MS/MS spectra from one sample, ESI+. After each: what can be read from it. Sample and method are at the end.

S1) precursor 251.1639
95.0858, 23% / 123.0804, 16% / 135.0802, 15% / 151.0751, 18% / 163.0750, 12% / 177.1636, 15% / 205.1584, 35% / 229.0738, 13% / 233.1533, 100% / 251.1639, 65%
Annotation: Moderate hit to 9a-hydroxy-3,4a,5-trimethyl-5,6,7,8,8a,9-hexahydro-4H-benzo[f][1]benzofuran-2-one, CC1=C2CC3(C)C(C)CCCC3CC2(O)OC1=O; C15H22O3 as [M+H]+. The formula is firmer than the structure. (Prenol lipids). RT = 4.2 min.
Peak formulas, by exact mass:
m/z 251.1639 precursor
m/z 233.1533 C15H21O2+ (loss of H2O)
m/z 205.1584 C14H21O+ (loss of CH2O2)
m/z 177.1636 C13H21+ (loss of C2H2O3)
m/z 163.0750 C10H11O2+ (loss of C5H12O)
m/z 151.0751 C9H11O2+
m/z 135.0802 C9H11O+
m/z 123.0804 C8H11O+
m/z 95.0858 C7H11+

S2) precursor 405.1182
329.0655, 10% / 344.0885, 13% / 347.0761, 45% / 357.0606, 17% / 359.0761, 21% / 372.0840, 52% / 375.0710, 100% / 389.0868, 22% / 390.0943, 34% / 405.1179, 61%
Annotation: [M+H]+ of 5,7-dihydroxy-3,6-dimethoxy-2-(3,4,5-trimethoxyphenyl)-4H-chromen-4-one (C20H20O9); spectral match. c1(OC)cc(-c2oc3cc(O)c(OC)c(O)c3c(=O)c2OC)cc(OC)c1OC. Compound class: Phenylpropanoids and polyketides > Flavonoids. RT = 4.3 min.
Peak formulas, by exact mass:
m/z 405.1179 precursor
m/z 390.0943 C19H18O9+•
m/z 389.0868 C19H17O9+ (loss of CH4)
m/z 375.0710 C18H15O9+ (loss of C2H6)
m/z 372.0840 C19H16O8+•
m/z 359.0761 C18H15O8+ (loss of C2H6O)
m/z 357.0606 C18H13O8+ (loss of C2H8O)
m/z 347.0761 C17H15O8+ (loss of C3H6O)
m/z 329.0655 C17H13O7+ (loss of C3H8O2)

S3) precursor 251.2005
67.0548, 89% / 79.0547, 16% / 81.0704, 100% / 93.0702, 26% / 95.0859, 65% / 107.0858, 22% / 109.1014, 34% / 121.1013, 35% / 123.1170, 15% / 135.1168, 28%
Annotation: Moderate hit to Sclareolide, CC1(C)CCCC2(C)C1CCC1(C)OC(=O)CC12; C16H26O2 as [M+H]+. The formula is firmer than the structure. Compound class: Organoheterocyclic compounds / Naphthofurans. RT = 5.0 min.
Peak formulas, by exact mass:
m/z 135.1168 C10H15+
m/z 109.1014 C8H13+
m/z 107.0858 C8H11+
m/z 95.0859 C7H11+
m/z 93.0702 C7H9+
m/z 81.0704 C6H9+
m/z 79.0547 C6H7+
m/z 67.0548 C5H7+

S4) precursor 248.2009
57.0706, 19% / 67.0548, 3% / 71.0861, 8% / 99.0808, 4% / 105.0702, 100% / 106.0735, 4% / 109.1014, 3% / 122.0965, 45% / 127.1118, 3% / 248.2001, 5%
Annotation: [M+H]+ of C16H25NO; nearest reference CCCCCCCC(=O)NCCc1ccccc1, or a close isomer. Class: Lipids and lipid-like molecules / Fatty Acyls. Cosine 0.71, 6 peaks. RT = 5.2 min.
Peak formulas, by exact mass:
m/z 248.2001 precursor
m/z 122.0965 C8H12N+
m/z 109.1014 C8H13+
m/z 105.0702 C8H9+

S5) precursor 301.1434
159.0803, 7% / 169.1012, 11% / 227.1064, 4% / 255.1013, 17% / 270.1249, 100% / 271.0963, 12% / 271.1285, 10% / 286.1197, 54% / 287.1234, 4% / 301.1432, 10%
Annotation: Tentative: 2,3,5,7-tetramethoxy-9,10-dihydrophenanthrene (C18H20O4, [M+H]+), COc1cc2c(c(OC)c1)-c1cc(OC)c(OC)cc1CC2, or a close isomer. Belongs to Benzenoids > Phenanthrenes and derivatives. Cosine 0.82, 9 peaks. RT = 5.2 min.
Peak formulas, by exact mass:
m/z 301.1432 precursor
m/z 286.1197 C17H18O4+•
m/z 271.0963 C16H15O4+ (loss of C2H6)
m/z 270.1249 C17H18O3+•
m/z 255.1013 C16H15O3+ (loss of C2H6O)
m/z 227.1064 C15H15O2+ (loss of C3H6O2)

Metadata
Species: Euphorbiaceae
Mass spectrometer: Q-Exactive Plus
Preparation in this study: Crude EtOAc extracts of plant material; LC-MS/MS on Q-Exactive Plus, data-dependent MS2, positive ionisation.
Extract: ethyl acetate
Setting: New Caledonia
Method: Q-Exactive Plus, ddMS2, positive mode
Material: plant crude extract
Project: New Caledonian Euphorbiaceae part2
